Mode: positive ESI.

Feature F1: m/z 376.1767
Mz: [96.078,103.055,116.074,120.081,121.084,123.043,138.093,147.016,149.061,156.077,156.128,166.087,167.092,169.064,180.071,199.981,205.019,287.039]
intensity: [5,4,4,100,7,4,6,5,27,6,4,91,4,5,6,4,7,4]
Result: The ion is C20H26NO6+. Class: Carboxylic acids and derivatives. Estimated probability 0.93. RT = 1.1 min.
Annotated peaks: m/z 103.055 C8H7+; m/z 120.081 C8H10N+; m/z 138.093 C8H12NO+; m/z 149.061 C9H9O2+; m/z 166.087 C9H12NO2+

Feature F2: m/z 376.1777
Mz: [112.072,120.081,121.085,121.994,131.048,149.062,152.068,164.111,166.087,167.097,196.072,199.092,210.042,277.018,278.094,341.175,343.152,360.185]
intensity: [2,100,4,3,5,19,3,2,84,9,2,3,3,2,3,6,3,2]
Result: The ion is C20H26NO6+. Class: Carboxylic acids and derivatives. Estimated probability 0.93. RT = 1.1 min.
Annotated peaks: m/z 120.081 C8H10N+; m/z 149.062 C9H9O2+; m/z 166.087 C9H12NO2+

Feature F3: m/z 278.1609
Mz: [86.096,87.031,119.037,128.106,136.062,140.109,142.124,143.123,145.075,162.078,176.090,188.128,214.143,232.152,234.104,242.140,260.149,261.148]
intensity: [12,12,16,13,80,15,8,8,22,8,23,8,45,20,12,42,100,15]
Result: C12H24NO6+; most likely C12H23NO6 as [M+H]+. No structure assigned. Class: Carboxylic acids and derivatives. Estimated probability 0.78. RT = 1.1 min.
Annotated peaks: m/z 86.096 C5H12N+; m/z 136.062 C4H10NO4+; m/z 140.109 C8H14NO+; m/z 142.124 C8H16NO+; m/z 162.078 C6H12NO4+; m/z 188.128 C9H18NO3+; m/z 214.143 C11H20NO3+; m/z 242.140 C12H20NO4+; m/z 260.149 C12H22NO5+

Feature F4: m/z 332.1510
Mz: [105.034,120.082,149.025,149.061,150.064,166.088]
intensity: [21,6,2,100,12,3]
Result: [M+NH4]+ of C18H18O5: Diethylene glycol dibenzoate, O=C(OCCOCCOC(=O)c1ccccc1)c1ccccc1. Class: Benzene and substituted derivatives. Estimated probability 0.97. RT = 1.2 min.
Chance of each structure for C18H18O5 [M+NH4]+: 97% Diethylene glycol dibenzoate, O=C(OCCOCCOC(=O)c1ccccc1)c1ccccc1; 3% none of these
Annotated peaks: m/z 105.034 C7H5O+ benzoyl; m/z 149.061 C9H9O2+ (*CCOC(=O)c1ccccc1)

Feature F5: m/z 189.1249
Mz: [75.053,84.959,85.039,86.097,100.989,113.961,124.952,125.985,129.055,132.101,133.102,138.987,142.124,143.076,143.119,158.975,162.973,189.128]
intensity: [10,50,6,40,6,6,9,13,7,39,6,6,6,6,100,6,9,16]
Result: C8H17N2O3+; most likely C8H16N2O3 as [M+H]+. No structure assigned. Class: Carboxylic acids and derivatives. Estimated probability 0.99. RT = 1.2 min.
Chance of each structure for C8H16N2O3 [M+H]+: 26% Gly-Leu, CC(C)CC(NC(=O)CN)C(=O)O; 25% Gly-Ile, CCC(C)C(NC(=O)CN)C(=O)O; 6% 3-methyl-2-(methylcarbamoylamino)pentanoic acid, CCC(C)C(NC(=O)NC)C(=O)O; 43% none of these
Annotated peaks: m/z 85.039 C3H5N2O+; m/z 86.097 C5H12N+; m/z 129.055 C6H9O3+; m/z 132.101 C6H14NO2+; m/z 143.119 C7H15N2O+

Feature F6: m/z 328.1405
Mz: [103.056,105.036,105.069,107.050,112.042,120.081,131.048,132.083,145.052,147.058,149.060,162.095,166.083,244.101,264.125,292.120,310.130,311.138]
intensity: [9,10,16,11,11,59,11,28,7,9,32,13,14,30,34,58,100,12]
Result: C15H22NO7+; most likely C15H21NO7 as [M+H]+. No structure assigned. Estimated probability 0.99. RT = 1.3 min.
Annotated peaks: m/z 103.056 C8H7+; m/z 107.050 C7H7O+; m/z 120.081 C8H10N+; m/z 131.048 C9H7O+; m/z 132.083 C9H10N+; m/z 145.052 C6H9O4+; m/z 149.060 C9H9O2+; m/z 264.125 C14H18NO4+; m/z 292.120 C15H18NO5+; m/z 310.130 C15H20NO6+

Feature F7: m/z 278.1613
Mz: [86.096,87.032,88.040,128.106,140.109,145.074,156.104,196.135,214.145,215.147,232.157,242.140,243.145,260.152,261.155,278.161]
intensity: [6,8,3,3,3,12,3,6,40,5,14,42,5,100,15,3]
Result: C12H24NO6+; most likely C12H23NO6 as [M+H]+. No structure assigned. Estimated probability 0.99. RT = 1.4 min.
Annotated peaks: m/z 86.096 C5H12N+; m/z 196.135 C11H18NO2+; m/z 214.145 C11H20NO3+; m/z 232.157 C11H22NO4+; m/z 242.140 C12H20NO4+; m/z 260.152 C12H22NO5+; m/z 278.161 C12H24NO6+ precursor

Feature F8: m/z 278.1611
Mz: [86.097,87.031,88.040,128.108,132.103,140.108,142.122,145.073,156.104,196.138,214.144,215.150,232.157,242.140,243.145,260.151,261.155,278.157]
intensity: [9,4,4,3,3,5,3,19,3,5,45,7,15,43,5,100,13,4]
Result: Level 3: related to the [M+H]+ ion of a known compound, CC(C)CC(NC(C=O)C(O)C(O)C(O)CO)C(=O)O, with -O (-15.9949 Da). 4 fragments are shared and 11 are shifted. That gives C12H23NO6 ([M+H]+). Treat the relationship as a lead only. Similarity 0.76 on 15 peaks. RT = 1.4 min.
Annotated peaks: m/z 86.097 C5H12N+; m/z 128.108 C7H14NO+; m/z 132.103 C6H14NO2+; m/z 140.108 C8H14NO+; m/z 142.122 C8H16NO+; m/z 214.144 C11H20NO3+; m/z 232.157 C11H22NO4+; m/z 242.140 C12H20NO4+; m/z 260.151 C12H22NO5+

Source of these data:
Organism or sample type: Homo sapiens
Instrument: maXis
Preparation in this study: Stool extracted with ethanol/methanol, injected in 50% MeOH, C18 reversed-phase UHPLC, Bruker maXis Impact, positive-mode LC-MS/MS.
Sample: extract: ethanol extraction; clinical group: rotavirus vaccine non-responder; material: stool; recent antibiotic use: <1 month
Data set: CMI - UVA Fecal Metabolomics 10.11.2018
